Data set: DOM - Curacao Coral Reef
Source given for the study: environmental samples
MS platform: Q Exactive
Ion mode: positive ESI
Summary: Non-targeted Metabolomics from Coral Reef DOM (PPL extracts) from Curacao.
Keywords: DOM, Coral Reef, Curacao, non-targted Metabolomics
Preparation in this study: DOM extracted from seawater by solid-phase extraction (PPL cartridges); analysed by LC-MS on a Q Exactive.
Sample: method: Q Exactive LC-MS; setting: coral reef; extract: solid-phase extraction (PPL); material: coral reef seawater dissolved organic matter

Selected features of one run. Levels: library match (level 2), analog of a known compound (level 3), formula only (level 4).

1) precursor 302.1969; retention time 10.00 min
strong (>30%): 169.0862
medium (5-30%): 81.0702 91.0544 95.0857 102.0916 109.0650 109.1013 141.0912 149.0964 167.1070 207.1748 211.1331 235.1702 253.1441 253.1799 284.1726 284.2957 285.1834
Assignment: Likely formula C15H24O5 ([M+NH4]+, ion C15H28NO5+). (p = 0.97).
Peak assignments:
  81.0702 C6H9+
  91.0544 C7H7+
  95.0857 C7H11+
  109.0650 C7H9O+
  109.1013 C8H13+
  141.0912 C8H13O2+
  149.0964 C10H13O+
  167.1070 C10H15O2+
  169.0862 C9H13O3+
  207.1748 C14H23O+
  211.1331 C12H19O3+
  253.1441 C14H21O4+

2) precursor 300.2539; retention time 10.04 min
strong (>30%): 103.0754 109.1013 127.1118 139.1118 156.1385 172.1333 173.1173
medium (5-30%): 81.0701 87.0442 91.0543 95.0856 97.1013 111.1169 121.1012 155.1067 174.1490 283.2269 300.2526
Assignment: Composition C17H34NO3+; not identified further. (p = 0.99).
Peak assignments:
  81.0701 C6H9+
  87.0442 C4H7O2+
  91.0543 C7H7+
  95.0856 C7H11+
  97.1013 C7H13+
  103.0754 C5H11O2+
  109.1013 C8H13+
  111.1169 C8H15+
  121.1012 C9H13+
  127.1118 C8H15O+
  139.1118 C9H15O+
  155.1067 C9H15O2+
  156.1385 C9H18NO+
  172.1333 C9H18NO2+
  173.1173 C9H17O3+
  174.1490 C9H20NO2+
  283.2269 C17H31O3+
  300.2526 C17H34NO3+ precursor

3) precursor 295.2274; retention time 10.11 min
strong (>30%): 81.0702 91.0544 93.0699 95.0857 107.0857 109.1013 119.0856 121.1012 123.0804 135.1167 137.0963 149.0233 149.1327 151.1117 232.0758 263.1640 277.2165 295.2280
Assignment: Composition C18H31O3+; not identified further. (p = 1.00).
Peak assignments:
  81.0702 C6H9+
  91.0544 C7H7+
  93.0699 C7H9+
  95.0857 C7H11+
  107.0857 C8H11+
  109.1013 C8H13+
  119.0856 C9H11+
  121.1012 C9H13+
  123.0804 C8H11O+
  135.1167 C10H15+
  137.0963 C9H13O+
  149.1327 C11H17+
  151.1117 C10H15O+
  277.2165 C18H29O2+
  295.2280 C18H31O3+ precursor

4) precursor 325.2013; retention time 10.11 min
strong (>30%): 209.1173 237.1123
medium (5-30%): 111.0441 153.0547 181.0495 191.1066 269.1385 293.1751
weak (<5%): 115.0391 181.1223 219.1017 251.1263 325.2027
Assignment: Best ion formula, uncertain: C18H29O5+. (p = 0.84).
Peak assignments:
  111.0441 C6H7O2+
  153.0547 C8H9O3+
  181.0495 C9H9O4+
  191.1066 C12H15O2+
  209.1173 C12H17O3+
  237.1123 C13H17O4+
  269.1385 C14H21O5+
  293.1751 C17H25O4+
  325.2027 C18H29O5+ precursor

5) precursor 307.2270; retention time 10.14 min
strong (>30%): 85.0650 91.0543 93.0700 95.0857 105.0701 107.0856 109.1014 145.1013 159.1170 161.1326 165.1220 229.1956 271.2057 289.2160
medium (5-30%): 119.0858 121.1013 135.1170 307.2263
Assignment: Composition C19H31O3+; not identified further. (p = 1.00).
Peak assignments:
  85.0650 C5H9O+
  91.0543 C7H7+
  93.0700 C7H9+
  95.0857 C7H11+
  105.0701 C8H9+
  107.0856 C8H11+
  109.1014 C8H13+
  119.0858 C9H11+
  121.1013 C9H13+
  135.1170 C10H15+
  145.1013 C11H13+
  159.1170 C12H15+
  161.1326 C12H17+
  229.1956 C17H25+
  271.2057 C19H27O+
  289.2160 C19H29O2+
  307.2263 C19H31O3+ precursor

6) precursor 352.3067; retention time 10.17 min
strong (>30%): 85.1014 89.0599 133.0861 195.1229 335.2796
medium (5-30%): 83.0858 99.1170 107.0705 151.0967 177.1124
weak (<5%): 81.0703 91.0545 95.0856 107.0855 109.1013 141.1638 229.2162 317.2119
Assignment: Likely formula C18H38O5 ([M+NH4]+, ion C18H42NO5+). (p = 0.98).
Peak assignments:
  83.0858 C6H11+
  85.1014 C6H13+
  99.1170 C7H15+
  107.0705 C4H11O3+
  151.0967 C6H15O4+
  195.1229 C8H19O5+
  335.2796 C18H39O5+
Structure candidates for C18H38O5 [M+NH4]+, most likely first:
  2-[2-[2-(2-decoxyethoxy)ethoxy]ethoxy]ethanol, CCCCCCCCCCOCCOCCOCCOCCO: 0.37
  2-[2-[2-[2-(8-methylnonoxy)ethoxy]ethoxy]ethoxy]ethanol, CC(C)CCCCCCCOCCOCCOCCOCCO: 0.05
  other: 0.58

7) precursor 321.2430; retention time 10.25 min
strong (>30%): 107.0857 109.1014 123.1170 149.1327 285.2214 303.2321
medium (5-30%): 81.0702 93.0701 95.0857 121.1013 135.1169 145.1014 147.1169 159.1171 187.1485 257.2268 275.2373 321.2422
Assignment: Composition C20H33O3+; not identified further. (p = 1.00).
Peak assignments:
  81.0702 C6H9+
  93.0701 C7H9+
  95.0857 C7H11+
  107.0857 C8H11+
  109.1014 C8H13+
  121.1013 C9H13+
  123.1170 C9H15+
  135.1169 C10H15+
  145.1014 C11H13+
  147.1169 C11H15+
  149.1327 C11H17+
  159.1171 C12H15+
  187.1485 C14H19+
  257.2268 C19H29+
  275.2373 C19H31O+
  285.2214 C20H29O+
  303.2321 C20H31O2+
  321.2422 C20H33O3+ precursor

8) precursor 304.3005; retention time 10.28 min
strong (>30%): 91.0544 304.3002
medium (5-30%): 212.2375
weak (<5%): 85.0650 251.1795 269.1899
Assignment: [M]+ of C21H38N: Benzododecinium, CCCCCCCCCCCC[N+](C)(C)Cc1ccccc1, or an isomer much like it. Likely class: Benzene and substituted derivatives. (p = 0.97).
Peak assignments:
  91.0544 C7H7+
  212.2375 C14H30N+
  304.3002 C21H38N+ precursor
Structure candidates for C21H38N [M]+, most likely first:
  Benzododecinium, CCCCCCCCCCCC[N+](C)(C)Cc1ccccc1: 0.97
  other: 0.03

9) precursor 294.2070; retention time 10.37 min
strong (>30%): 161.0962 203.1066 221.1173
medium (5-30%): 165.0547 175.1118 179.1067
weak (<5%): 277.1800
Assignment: Composition C17H28NO3+; not identified further. (p = 1.00).
Peak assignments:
  161.0962 C11H13O+
  165.0547 C9H9O3+
  175.1118 C12H15O+
  179.1067 C11H15O2+
  221.1173 C13H17O3+

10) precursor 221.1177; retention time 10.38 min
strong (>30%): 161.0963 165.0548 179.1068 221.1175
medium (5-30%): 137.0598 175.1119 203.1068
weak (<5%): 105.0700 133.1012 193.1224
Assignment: Composition C13H17O3+; not identified further. (p = 1.00).
Peak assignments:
  133.1012 C10H13+
  137.0598 C8H9O2+
  161.0963 C11H13O+
  165.0548 C9H9O3+
  175.1119 C12H15O+
  179.1068 C11H15O2+
  193.1224 C12H17O2+
  203.1068 C13H15O2+
  221.1175 C13H17O3+ precursor

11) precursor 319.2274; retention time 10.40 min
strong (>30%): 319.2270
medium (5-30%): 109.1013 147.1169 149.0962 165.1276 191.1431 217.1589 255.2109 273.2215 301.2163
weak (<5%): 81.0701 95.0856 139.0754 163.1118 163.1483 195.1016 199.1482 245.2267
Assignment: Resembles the [M+H-H2O]+ spectrum of 7-hydroxy-1,4a-dimethyl-9-oxo-7-propan-2-yl-2,3,4,4b,5,6,10,10a-octahydrophenanthrene-1-carboxylic acid (CC(C)C1(O)C=C2C(=O)CC3C(C)(C(=O)O)CCCC3(C)C2CC1, m/z 317.2111); the precursor differs by +H2. Ion formula C20H31O3+. Reads as two more hydrogens (a reduced form). The link is tentative.
Peak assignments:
  81.0701 C6H9+
  95.0856 C7H11+
  109.1013 C8H13+
  139.0754 C8H11O2+
  147.1169 C11H15+
  149.0962 C10H13O+
  163.1118 C11H15O+
  163.1483 C12H19+
  165.1276 C11H17O+
  191.1431 C13H19O+
  199.1482 C15H19+
  217.1589 C15H21O+
  245.2267 C18H29+
  255.2109 C19H27+
  273.2215 C19H29O+
  301.2163 C20H29O2+
  319.2270 C20H31O3+ precursor

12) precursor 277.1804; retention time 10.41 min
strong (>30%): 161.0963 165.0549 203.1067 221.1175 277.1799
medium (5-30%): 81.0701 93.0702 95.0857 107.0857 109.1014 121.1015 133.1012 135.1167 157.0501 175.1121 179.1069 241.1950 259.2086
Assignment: Composition C17H25O3+; not identified further. (p = 1.00).
Peak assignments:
  81.0701 C6H9+
  93.0702 C7H9+
  95.0857 C7H11+
  107.0857 C8H11+
  109.1014 C8H13+
  121.1015 C9H13+
  133.1012 C10H13+
  135.1167 C10H15+
  161.0963 C11H13O+
  165.0549 C9H9O3+
  175.1121 C12H15O+
  179.1069 C11H15O2+
  203.1067 C13H15O2+
  221.1175 C13H17O3+
  277.1799 C17H25O3+ precursor

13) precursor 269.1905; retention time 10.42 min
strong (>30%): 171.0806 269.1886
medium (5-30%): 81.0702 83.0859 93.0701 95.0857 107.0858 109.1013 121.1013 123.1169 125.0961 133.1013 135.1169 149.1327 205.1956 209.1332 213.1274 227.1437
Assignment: No confident match or formula.

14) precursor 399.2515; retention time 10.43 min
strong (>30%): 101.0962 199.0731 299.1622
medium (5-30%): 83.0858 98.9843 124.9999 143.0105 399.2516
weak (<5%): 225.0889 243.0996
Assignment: Putatively Tri(butoxyethyl)phosphate (C18H39O7P, [M+H]+): CCCCOCCOP(=O)(OCCOCCCC)OCCOCCCC No standard was run, so an isomer is possible.
Peak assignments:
  83.0858 C6H11+
  98.9843 H4O4P+
  101.0962 C6H13O+ (*CCOCCCC)
  124.9999 C2H6O4P+
  143.0105 C2H8O5P+
  199.0731 C6H16O5P+
  225.0889 C8H18O5P+
  243.0996 C8H20O6P+
  299.1622 C12H28O6P+ (*OP(=O)(OCCOCCCC)OCCOCCCC)
  399.2516 C18H40O7P+ precursor

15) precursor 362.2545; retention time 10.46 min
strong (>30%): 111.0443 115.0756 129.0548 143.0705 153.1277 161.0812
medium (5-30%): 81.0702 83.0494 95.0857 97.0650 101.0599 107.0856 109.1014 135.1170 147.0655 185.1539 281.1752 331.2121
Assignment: Composition C18H36NO6+; not identified further. (p = 1.00).
Peak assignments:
  81.0702 C6H9+
  83.0494 C5H7O+
  95.0857 C7H11+
  97.0650 C6H9O+
  101.0599 C5H9O2+
  107.0856 C8H11+
  109.1014 C8H13+
  111.0443 C6H7O2+
  115.0756 C6H11O2+
  129.0548 C6H9O3+
  135.1170 C10H15+
  143.0705 C7H11O3+
  147.0655 C6H11O4+
  153.1277 C10H17O+
  161.0812 C7H13O4+
  185.1539 C11H21O2+
  281.1752 C16H25O4+
  331.2121 C17H31O6+

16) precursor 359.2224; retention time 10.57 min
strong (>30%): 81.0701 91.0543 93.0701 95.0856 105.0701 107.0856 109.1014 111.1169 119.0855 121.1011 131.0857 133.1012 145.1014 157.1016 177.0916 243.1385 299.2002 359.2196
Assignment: Not annotated.

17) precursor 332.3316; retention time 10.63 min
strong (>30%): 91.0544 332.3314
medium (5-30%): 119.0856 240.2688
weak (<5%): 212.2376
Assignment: Composition C23H42N+; not identified further. (p = 1.00).
Peak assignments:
  91.0544 C7H7+
  119.0856 C9H11+
  240.2688 C16H34N+
  332.3314 C23H42N+ precursor

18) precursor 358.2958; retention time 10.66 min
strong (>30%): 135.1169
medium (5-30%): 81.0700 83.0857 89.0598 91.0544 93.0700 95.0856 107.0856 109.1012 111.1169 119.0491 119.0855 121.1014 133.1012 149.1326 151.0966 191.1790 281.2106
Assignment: Composition C20H40NO4+; not identified further. (p = 0.95).
Peak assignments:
  81.0700 C6H9+
  83.0857 C6H11+
  91.0544 C7H7+
  93.0700 C7H9+
  95.0856 C7H11+
  107.0856 C8H11+
  109.1012 C8H13+
  111.1169 C8H15+
  119.0491 C8H7O+
  119.0855 C9H11+
  121.1014 C9H13+
  133.1012 C10H13+
  135.1169 C10H15+
  149.1326 C11H17+
  151.0966 C6H15O4+
  191.1790 C14H23+
  281.2106 C17H29O3+

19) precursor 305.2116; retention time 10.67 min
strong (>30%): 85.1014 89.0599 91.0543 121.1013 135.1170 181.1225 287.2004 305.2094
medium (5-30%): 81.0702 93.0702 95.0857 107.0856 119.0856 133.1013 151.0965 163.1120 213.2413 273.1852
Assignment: Composition C19H29O3+; not identified further. (p = 1.00).
Peak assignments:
  81.0702 C6H9+
  85.1014 C6H13+
  91.0543 C7H7+
  93.0702 C7H9+
  95.0857 C7H11+
  107.0856 C8H11+
  119.0856 C9H11+
  121.1013 C9H13+
  133.1013 C10H13+
  135.1170 C10H15+
  163.1120 C11H15O+
  181.1225 C11H17O2+
  273.1852 C18H25O2+
  287.2004 C19H27O2+
  305.2094 C19H29O3+ precursor

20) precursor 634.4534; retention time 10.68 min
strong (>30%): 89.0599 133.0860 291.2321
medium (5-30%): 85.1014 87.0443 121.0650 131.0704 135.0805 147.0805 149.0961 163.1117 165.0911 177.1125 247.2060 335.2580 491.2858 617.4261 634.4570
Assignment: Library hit: Nonoxynol-9; C33H60O10; [M+NH4]+; CCCCCCCCCc1ccc(OCCOCCOCCOCCOCCOCCOCCOCCOCCO)cc1.
Peak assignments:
  85.1014 C6H13+ (*CCCCCC)
  87.0443 C4H7O2+
  89.0599 C4H9O2+ (*CCOCCO)
  121.0650 C8H9O+
  131.0704 C6H11O3+
  133.0860 C6H13O3+ (*CCOCCOCCO)
  135.0805 C9H11O+
  147.0805 C10H11O+
  149.0961 C10H13O+
  163.1117 C11H15O+
  165.0911 C10H13O2+
  177.1125 C8H17O4+ (*CCOCCOCCOCCO)
  247.2060 C17H27O+ (*CCOc1ccc(CCCCCCCCC)cc1)
  291.2321 C19H31O2+ (*CCOCCOc1ccc(CCCCCCCCC)cc1)
  335.2580 C21H35O3+ (*CCOCCOCCOc1ccc(CCCCCCCCC)cc1)
  491.2858 C24H43O10+ (*c1ccc(OCCOCCOCCOCCOCCOCCOCCOCCOCCO)cc1)
  617.4261 C33H61O10+
  634.4570 C33H64NO10+ precursor
